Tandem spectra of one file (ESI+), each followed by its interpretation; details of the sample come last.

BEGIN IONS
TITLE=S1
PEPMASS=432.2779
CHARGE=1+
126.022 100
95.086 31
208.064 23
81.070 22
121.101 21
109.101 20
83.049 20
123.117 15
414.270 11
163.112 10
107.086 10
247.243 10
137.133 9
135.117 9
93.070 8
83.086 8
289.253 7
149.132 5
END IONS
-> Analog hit: FA 20:3 amide of taurine | [M+H]+ | delta +18.0106 | +H2O. That gives C22H42NO5S+. The formula is firmer than the structure. Eluted at 468 s.
Peaks:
81.070 = C6H9+
93.070 = C7H9+
95.086 = C7H11+
107.086 = C8H11+
109.101 = C8H13+
121.101 = C9H13+
123.117 = C9H15+
126.022 = C2H8NO3S+
135.117 = C10H15+
137.133 = C10H17+
149.132 = C11H17+
163.112 = C11H15O+
208.064 = C7H14NO4S+
289.253 = C20H33O+

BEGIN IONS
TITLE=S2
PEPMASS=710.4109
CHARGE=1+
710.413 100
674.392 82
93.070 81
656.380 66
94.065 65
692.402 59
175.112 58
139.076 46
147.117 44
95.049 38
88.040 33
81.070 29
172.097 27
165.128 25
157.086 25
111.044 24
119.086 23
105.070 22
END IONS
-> Composition C37H60NO12+; not identified further. Eluted at 362 s.
Peaks:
81.070 = C6H9+
88.040 = C3H6NO2+
93.070 = C7H9+
94.065 = C6H8N+
95.049 = C6H7O+
105.070 = C8H9+
111.044 = C6H7O2+
119.086 = C9H11+
139.076 = C8H11O2+
147.117 = C11H15+
157.086 = C8H13O3+
165.128 = C11H17O+
172.097 = C8H14NO3+
175.112 = C12H15O+
656.380 = C37H54NO9+
674.392 = C37H56NO10+
692.402 = C37H58NO11+
710.413 = C37H60NO12+ precursor

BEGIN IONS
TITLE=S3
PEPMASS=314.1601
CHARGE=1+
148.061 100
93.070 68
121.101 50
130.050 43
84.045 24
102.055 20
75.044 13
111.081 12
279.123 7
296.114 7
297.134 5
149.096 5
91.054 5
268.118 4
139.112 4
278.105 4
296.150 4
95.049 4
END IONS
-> Level 2: C15H23NO6 | [M+H]+ | CC(=CCNC(CCC(=O)O)C(=O)O)CCC=C(C)C(=O)O A positional isomer or stereoisomer could give the same spectrum. Eluted at 224 s.
Peaks:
75.044 = C3H7O2+
84.045 = C4H6NO+
91.054 = C7H7+
93.070 = C7H9+
95.049 = C6H7O+
102.055 = C4H8NO2+
111.081 = C7H11O+
121.101 = C9H13+
130.050 = C5H8NO3+
139.112 = C9H15O+
148.061 = C5H10NO4+ from *NC(CCC(=O)O)C(=O)O
149.096 = C10H13O+

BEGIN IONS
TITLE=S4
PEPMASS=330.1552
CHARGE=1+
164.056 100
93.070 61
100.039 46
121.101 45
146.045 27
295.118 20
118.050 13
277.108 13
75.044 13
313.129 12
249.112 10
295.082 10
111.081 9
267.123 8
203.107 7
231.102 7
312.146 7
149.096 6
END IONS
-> Composition C15H24NO7+; not identified further. Eluted at 209 s.
Peaks:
75.044 = C3H7O2+
93.070 = C7H9+
100.039 = C4H6NO2+
111.081 = C7H11O+
118.050 = C4H8NO3+
121.101 = C9H13+
146.045 = C5H8NO4+
149.096 = C10H13O+
164.056 = C5H10NO5+
203.107 = C13H15O2+
231.102 = C14H15O3+
249.112 = C14H17O4+
267.123 = C14H19O5+
277.108 = C15H17O5+
295.118 = C15H19O6+
313.129 = C15H21O7+

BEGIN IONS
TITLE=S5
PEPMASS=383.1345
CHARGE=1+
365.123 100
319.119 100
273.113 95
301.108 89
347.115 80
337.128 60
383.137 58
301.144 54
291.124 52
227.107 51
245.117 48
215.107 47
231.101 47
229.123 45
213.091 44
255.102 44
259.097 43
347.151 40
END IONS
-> Unknown. Eluted at 232 s.

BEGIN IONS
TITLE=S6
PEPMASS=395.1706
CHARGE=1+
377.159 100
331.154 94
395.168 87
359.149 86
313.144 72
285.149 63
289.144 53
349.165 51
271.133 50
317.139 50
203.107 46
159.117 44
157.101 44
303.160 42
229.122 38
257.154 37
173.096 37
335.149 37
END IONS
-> Unknown. Eluted at 362 s.

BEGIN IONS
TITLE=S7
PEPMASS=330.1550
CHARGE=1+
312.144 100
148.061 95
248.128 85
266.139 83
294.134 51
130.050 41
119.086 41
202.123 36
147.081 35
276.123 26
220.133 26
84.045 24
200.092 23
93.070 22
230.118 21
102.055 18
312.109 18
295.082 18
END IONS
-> Composition C15H24NO7+; not identified further. Eluted at 144 s.
Peaks:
84.045 = C4H6NO+
93.070 = C7H9+
102.055 = C4H8NO2+
119.086 = C9H11+
130.050 = C5H8NO3+
147.081 = C10H11O+
148.061 = C5H10NO4+
200.092 = C9H14NO4+
202.123 = C13H16NO+
220.133 = C13H18NO2+
230.118 = C14H16NO2+
248.128 = C14H18NO3+
266.139 = C14H20NO4+
276.123 = C15H18NO4+
294.134 = C15H20NO5+
312.144 = C15H22NO6+

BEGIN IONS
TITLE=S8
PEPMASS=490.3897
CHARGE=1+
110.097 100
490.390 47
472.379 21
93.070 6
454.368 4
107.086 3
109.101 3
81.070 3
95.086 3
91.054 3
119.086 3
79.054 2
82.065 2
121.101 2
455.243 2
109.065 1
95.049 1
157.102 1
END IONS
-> Composition C30H52NO4+; not identified further. Eluted at 538 s.
Peaks:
93.070 = C7H9+
110.097 = C7H12N+
472.379 = C30H50NO3+
490.390 = C30H52NO4+ precursor

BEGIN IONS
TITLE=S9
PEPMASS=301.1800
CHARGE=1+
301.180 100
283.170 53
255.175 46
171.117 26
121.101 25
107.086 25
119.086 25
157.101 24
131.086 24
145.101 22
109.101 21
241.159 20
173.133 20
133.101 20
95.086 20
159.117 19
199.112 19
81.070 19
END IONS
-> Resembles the [M+H]+ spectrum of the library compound (CC1=C2CCC(C)C3(COC(c4ccoc4)C3=O)C2CC(=O)C1, m/z 315.1591); the precursor differs by +H2 -O. Formula C19H24O3, [M+H]+. The formula is firmer than the structure. Eluted at 576 s.
Peaks:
81.070 = C6H9+
95.086 = C7H11+
107.086 = C8H11+
109.101 = C8H13+
119.086 = C9H11+
121.101 = C9H13+
131.086 = C10H11+
133.101 = C10H13+
157.101 = C12H13+
159.117 = C12H15+
171.117 = C13H15+
173.133 = C13H17+
199.112 = C14H15O+
241.159 = C17H21O+
255.175 = C18H23O+
283.170 = C19H23O2+
301.180 = C19H25O3+ precursor

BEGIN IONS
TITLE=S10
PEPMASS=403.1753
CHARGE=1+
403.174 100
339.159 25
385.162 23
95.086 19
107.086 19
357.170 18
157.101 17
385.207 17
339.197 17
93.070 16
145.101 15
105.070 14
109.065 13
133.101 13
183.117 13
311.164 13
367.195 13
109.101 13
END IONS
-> Composition C22H27O7+; not identified further. Eluted at 391 s.
Peaks:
93.070 = C7H9+
95.086 = C7H11+
105.070 = C8H9+
107.086 = C8H11+
109.065 = C7H9O+
109.101 = C8H13+
133.101 = C10H13+
157.101 = C12H13+
183.117 = C14H15+
311.164 = C20H23O3+
339.159 = C21H23O4+
357.170 = C21H25O5+
403.174 = C22H27O7+ precursor

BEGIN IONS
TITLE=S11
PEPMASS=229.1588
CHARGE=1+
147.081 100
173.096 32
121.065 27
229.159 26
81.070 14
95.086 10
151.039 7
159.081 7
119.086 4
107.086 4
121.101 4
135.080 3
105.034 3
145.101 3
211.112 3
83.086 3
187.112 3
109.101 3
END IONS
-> Composition C16H21O+; not identified further. Eluted at 605 s.
Peaks:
81.070 = C6H9+
95.086 = C7H11+
119.086 = C9H11+
121.065 = C8H9O+
147.081 = C10H11O+
159.081 = C11H11O+
173.096 = C12H13O+
229.159 = C16H21O+ precursor

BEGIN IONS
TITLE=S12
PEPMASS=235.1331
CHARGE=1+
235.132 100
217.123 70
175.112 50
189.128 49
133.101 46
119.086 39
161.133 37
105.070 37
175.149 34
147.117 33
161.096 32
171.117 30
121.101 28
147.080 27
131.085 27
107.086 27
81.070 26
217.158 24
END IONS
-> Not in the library, but it fragments like parthenolide (C=C1C(=O)OC2C1CCC(C)=CCCC1(C)OC21) offset by -14.0157 = -CH2. Formula C14H18O3, [M+H]+. The link is tentative. Eluted at 530 s.
Peaks:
81.070 = C6H9+
105.070 = C8H9+
107.086 = C8H11+
119.086 = C9H11+
121.101 = C9H13+
131.085 = C10H11+
133.101 = C10H13+
147.080 = C10H11O+
147.117 = C11H15+
161.096 = C11H13O+
161.133 = C12H17+
171.117 = C13H15+
175.112 = C12H15O+
189.128 = C13H17O+
217.123 = C14H17O2+
235.132 = C14H19O3+ precursor

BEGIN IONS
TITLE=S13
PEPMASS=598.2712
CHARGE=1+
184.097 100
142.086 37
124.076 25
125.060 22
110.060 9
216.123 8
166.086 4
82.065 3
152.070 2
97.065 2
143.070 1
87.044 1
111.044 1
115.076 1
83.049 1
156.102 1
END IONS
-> Ion formula probably C25H44NO15+. Eluted at 169 s.
Peaks:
110.060 = C6H8NO+
124.076 = C7H10NO+
125.060 = C7H9O2+
142.086 = C7H12NO2+
166.086 = C9H12NO2+
184.097 = C9H14NO3+
216.123 = C10H18NO4+

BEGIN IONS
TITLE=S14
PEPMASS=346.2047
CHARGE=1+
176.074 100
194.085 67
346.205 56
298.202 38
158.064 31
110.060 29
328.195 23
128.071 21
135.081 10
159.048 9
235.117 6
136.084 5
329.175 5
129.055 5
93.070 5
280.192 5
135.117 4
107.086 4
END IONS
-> Ion formula probably C17H32NO4S+. Eluted at 489 s.
Peaks:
93.070 = C7H9+
110.060 = C6H8NO+
128.071 = C6H10NO2+
129.055 = C6H9O3+
135.081 = C9H11O+
135.117 = C10H15+
158.064 = C7H12NOS+
159.048 = C7H11O2S+
176.074 = C7H14NO2S+
194.085 = C7H16NO3S+
298.202 = C16H28NO4+
328.195 = C17H30NO3S+
346.205 = C17H32NO4S+ precursor

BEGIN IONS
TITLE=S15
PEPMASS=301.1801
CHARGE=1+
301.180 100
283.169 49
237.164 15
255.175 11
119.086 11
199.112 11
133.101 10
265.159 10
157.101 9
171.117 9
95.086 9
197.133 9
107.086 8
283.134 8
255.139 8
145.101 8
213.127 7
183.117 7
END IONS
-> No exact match. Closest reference: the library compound, C=C1C(=O)OC2C1CCC(C)C(CCC(=O)O)C2(C)O ([M+H-2H2O]+ 247.1329), shifted by +54.0470 (+C4H6). Ion formula C19H25O3+. The link is tentative. Eluted at 546 s.
Peaks:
119.086 = C9H11+
133.101 = C10H13+
157.101 = C12H13+
171.117 = C13H15+
183.117 = C14H15+
197.133 = C15H17+
199.112 = C14H15O+
213.127 = C15H17O+
237.164 = C18H21+
255.175 = C18H23O+
265.159 = C19H21O+
283.169 = C19H23O2+
301.180 = C19H25O3+ precursor

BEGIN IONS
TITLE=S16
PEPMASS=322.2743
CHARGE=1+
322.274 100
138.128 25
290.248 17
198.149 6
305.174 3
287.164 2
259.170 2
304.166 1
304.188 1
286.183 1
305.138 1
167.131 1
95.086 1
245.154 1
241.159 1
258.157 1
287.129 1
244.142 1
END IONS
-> Composition C20H36NO2+; not identified further. Eluted at 475 s.
Candidates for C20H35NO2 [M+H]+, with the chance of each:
0.13 CCC(OC)C(C)=CCC(C)C=C1CN2CCCC2C(C)(O)C1
0.08 CCCCCCC1CC(=O)C2CCCCC23CCC(COC)N13
0.04 CCCCCCC1CCC2CCCCC23CCC(C(=O)OC)N13
0.75 something else
Peaks:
138.128 = C9H16N+
198.149 = C11H20NO2+
290.248 = C19H32NO+
322.274 = C20H36NO2+ precursor

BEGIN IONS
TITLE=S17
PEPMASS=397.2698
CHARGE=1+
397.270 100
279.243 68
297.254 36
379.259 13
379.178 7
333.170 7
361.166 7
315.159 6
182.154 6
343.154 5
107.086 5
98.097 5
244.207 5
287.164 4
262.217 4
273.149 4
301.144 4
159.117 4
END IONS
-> Ion C21H37N2O5+, likely [M+H]+ of C21H36N2O5; structure open. Eluted at 370 s.
Peaks:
98.097 = C6H12N+
107.086 = C8H11+
159.117 = C12H15+
182.154 = C11H20NO+
244.207 = C17H26N+
262.217 = C17H28NO+
279.243 = C17H31N2O+
287.164 = C18H23O3+
297.254 = C17H33N2O2+
379.259 = C21H35N2O4+
397.270 = C21H37N2O5+ precursor

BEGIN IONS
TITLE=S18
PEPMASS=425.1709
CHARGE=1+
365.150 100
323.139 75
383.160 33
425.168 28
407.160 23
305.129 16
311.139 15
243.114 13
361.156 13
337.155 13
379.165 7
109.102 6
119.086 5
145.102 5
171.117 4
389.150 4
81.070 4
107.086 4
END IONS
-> Ion C23H25N2O6+, likely [M+H]+ of C23H24N2O6; structure open. Eluted at 471 s.
Peaks:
81.070 = C6H9+
107.086 = C8H11+
109.102 = C8H13+
119.086 = C9H11+
171.117 = C13H15+
243.114 = C14H15N2O2+
305.129 = C19H17N2O2+
311.139 = C18H19N2O3+
323.139 = C19H19N2O3+
337.155 = C20H21N2O3+
365.150 = C21H21N2O4+
379.165 = C22H23N2O4+
383.160 = C21H23N2O5+
389.150 = C23H21N2O4+
407.160 = C23H23N2O5+
425.168 = C23H25N2O6+ precursor

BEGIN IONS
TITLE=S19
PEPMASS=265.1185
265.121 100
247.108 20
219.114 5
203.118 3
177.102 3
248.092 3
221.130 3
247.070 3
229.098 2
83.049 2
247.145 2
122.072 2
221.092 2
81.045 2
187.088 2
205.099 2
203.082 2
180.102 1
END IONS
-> Unknown. Eluted at 90 s.

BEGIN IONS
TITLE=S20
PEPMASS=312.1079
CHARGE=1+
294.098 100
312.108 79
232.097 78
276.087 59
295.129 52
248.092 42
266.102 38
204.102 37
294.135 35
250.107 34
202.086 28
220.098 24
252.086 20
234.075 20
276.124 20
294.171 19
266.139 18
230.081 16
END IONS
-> Ion C14H18NO7+, likely [M+H]+ of C14H17NO7; structure open. Eluted at 169 s.
Peaks:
202.086 = C12H12NO2+
204.102 = C12H14NO2+
220.098 = C12H14NO3+
230.081 = C13H12NO3+
232.097 = C13H14NO3+
234.075 = C12H12NO4+
248.092 = C13H14NO4+
250.107 = C13H16NO4+
252.086 = C12H14NO5+
266.102 = C13H16NO5+
276.087 = C14H14NO5+
294.098 = C14H16NO6+
312.108 = C14H18NO7+ precursor

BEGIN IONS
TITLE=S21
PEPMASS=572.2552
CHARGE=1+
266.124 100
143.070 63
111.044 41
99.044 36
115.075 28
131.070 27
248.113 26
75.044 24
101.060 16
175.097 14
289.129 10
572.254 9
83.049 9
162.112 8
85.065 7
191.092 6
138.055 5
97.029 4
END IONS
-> Ion formula probably C23H42NO15+. Eluted at 58 s.
Peaks:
75.044 = C3H7O2+
83.049 = C5H7O+
85.065 = C5H9O+
97.029 = C5H5O2+
99.044 = C5H7O2+
101.060 = C5H9O2+
111.044 = C6H7O2+
115.075 = C6H11O2+
131.070 = C6H11O3+
138.055 = C7H8NO2+
143.070 = C7H11O3+
162.112 = C7H16NO3+
175.097 = C8H15O4+
191.092 = C8H15O5+
248.113 = C10H18NO6+
266.124 = C10H20NO7+
289.129 = C13H21O7+
572.254 = C23H42NO15+ precursor

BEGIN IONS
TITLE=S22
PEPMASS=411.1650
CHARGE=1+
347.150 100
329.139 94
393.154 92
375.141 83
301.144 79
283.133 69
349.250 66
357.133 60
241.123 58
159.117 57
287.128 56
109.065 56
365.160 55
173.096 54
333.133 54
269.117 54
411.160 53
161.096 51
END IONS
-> No confident match or formula. Eluted at 322 s.

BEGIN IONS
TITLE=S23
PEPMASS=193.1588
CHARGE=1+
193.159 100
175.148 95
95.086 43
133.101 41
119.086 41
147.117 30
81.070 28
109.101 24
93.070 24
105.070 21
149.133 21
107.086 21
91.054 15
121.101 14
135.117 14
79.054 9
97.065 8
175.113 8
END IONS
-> Level 3: related to the [M+H]+ ion of b-Caryophyllene oxide, C=C1CCC2OC2(C)CCC2C1CC2(C)C, with -C2H4 (-28.0313 Da). So [M+H]+ of C13H20O. The scaffold is a hypothesis. Eluted at 563 s.
Peaks:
79.054 = C6H7+
81.070 = C6H9+
91.054 = C7H7+
93.070 = C7H9+
95.086 = C7H11+
97.065 = C6H9O+
105.070 = C8H9+
107.086 = C8H11+
109.101 = C8H13+
119.086 = C9H11+
121.101 = C9H13+
133.101 = C10H13+
135.117 = C10H15+
147.117 = C11H15+
149.133 = C11H17+
175.148 = C13H19+
193.159 = C13H21O+ precursor

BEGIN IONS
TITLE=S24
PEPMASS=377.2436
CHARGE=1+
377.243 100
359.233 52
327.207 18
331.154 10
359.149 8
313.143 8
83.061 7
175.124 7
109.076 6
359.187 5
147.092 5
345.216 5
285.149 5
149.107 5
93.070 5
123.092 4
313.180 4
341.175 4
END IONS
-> Ion C21H33N2O4+, likely [M+H]+ of C21H32N2O4; structure open. Eluted at 385 s.
Peaks:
83.061 = C4H7N2+
93.070 = C7H9+
109.076 = C6H9N2+
123.092 = C7H11N2+
147.092 = C9H11N2+
149.107 = C9H13N2+
175.124 = C11H15N2+
285.149 = C18H21O3+
313.180 = C20H25O3+
327.207 = C20H27N2O2+
359.233 = C21H31N2O3+
377.243 = C21H33N2O4+ precursor

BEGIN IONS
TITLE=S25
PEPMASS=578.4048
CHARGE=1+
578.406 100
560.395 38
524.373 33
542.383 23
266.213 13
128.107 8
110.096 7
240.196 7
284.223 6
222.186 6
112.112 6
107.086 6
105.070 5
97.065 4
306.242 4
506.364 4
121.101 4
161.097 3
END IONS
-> Composition C33H56NO7+; not identified further. Eluted at 515 s.
Peaks:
97.065 = C6H9O+
105.070 = C8H9+
107.086 = C8H11+
110.096 = C7H12N+
112.112 = C7H14N+
121.101 = C9H13+
128.107 = C7H14NO+
161.097 = C11H13O+
222.186 = C14H24NO+
240.196 = C14H26NO2+
284.223 = C16H30NO3+
306.242 = C19H32NO2+
506.364 = C33H48NO3+
524.373 = C33H50NO4+
542.383 = C33H52NO5+
560.395 = C33H54NO6+
578.406 = C33H56NO7+ precursor

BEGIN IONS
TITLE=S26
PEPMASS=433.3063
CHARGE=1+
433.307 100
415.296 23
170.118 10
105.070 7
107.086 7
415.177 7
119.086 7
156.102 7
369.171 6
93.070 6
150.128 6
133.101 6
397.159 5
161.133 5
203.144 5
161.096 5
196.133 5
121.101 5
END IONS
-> Ion formula probably C25H41N2O4+. Eluted at 348 s.
Peaks:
93.070 = C7H9+
105.070 = C8H9+
107.086 = C8H11+
119.086 = C9H11+
121.101 = C9H13+
133.101 = C10H13+
150.128 = C10H16N+
156.102 = C8H14NO2+
161.096 = C11H13O+
161.133 = C12H17+
170.118 = C9H16NO2+
196.133 = C11H18NO2+
203.144 = C14H19O+
415.296 = C25H39N2O3+
433.307 = C25H41N2O4+ precursor

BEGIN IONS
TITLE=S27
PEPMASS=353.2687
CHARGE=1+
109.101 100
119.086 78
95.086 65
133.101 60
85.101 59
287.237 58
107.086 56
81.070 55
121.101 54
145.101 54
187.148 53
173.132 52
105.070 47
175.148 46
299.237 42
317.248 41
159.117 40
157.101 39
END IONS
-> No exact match. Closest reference: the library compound, CC1CCC2(CO)C(C(=O)O)=CCCC2C1(C)CCC(CO)CCO ([M+H]+ 355.2479), shifted by -1.9793 (+CH2 -O). Formula C21H36O4, [M+H]+. The formula is firmer than the structure. Eluted at 593 s.
Peaks:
81.070 = C6H9+
95.086 = C7H11+
105.070 = C8H9+
107.086 = C8H11+
109.101 = C8H13+
119.086 = C9H11+
121.101 = C9H13+
133.101 = C10H13+
157.101 = C12H13+
159.117 = C12H15+
173.132 = C13H17+
175.148 = C13H19+
187.148 = C14H19+
299.237 = C21H31O+
317.248 = C21H33O2+

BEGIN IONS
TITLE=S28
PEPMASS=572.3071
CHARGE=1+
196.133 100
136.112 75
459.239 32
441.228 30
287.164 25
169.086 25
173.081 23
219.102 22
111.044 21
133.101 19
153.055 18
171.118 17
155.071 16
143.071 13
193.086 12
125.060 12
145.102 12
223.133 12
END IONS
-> Composition C28H46NO11+; not identified further. Eluted at 402 s.
Peaks:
111.044 = C6H7O2+
125.060 = C7H9O2+
133.101 = C10H13+
143.071 = C7H11O3+
153.055 = C8H9O3+
155.071 = C8H11O3+
169.086 = C9H13O3+
171.118 = C13H15+
173.081 = C8H13O4+
193.086 = C11H13O3+
196.133 = C11H18NO2+
219.102 = C13H15O3+
223.133 = C13H19O3+
287.164 = C18H23O3+
441.228 = C26H33O6+
459.239 = C26H35O7+

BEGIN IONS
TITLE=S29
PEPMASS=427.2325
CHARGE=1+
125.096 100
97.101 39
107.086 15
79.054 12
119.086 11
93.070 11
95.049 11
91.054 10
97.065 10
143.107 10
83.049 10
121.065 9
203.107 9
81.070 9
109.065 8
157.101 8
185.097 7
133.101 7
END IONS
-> Ion C22H35O8+, likely [M+H]+ of C22H34O8; structure open. Eluted at 421 s.
Peaks:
79.054 = C6H7+
81.070 = C6H9+
83.049 = C5H7O+
91.054 = C7H7+
93.070 = C7H9+
95.049 = C6H7O+
97.065 = C6H9O+
97.101 = C7H13+
107.086 = C8H11+
109.065 = C7H9O+
119.086 = C9H11+
121.065 = C8H9O+
125.096 = C8H13O+
133.101 = C10H13+
143.107 = C8H15O2+
157.101 = C12H13+
185.097 = C13H13O+
203.107 = C13H15O2+

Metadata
Source given for the study: environmental samples
MS platform: Q Exactive
Material: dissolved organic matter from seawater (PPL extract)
Extract: solid phase extraction (PPL), methanol
Method: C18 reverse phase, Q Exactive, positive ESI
Project: Lab ETNP 2017 and 2018
Keywords: DOM, marine metabolomes
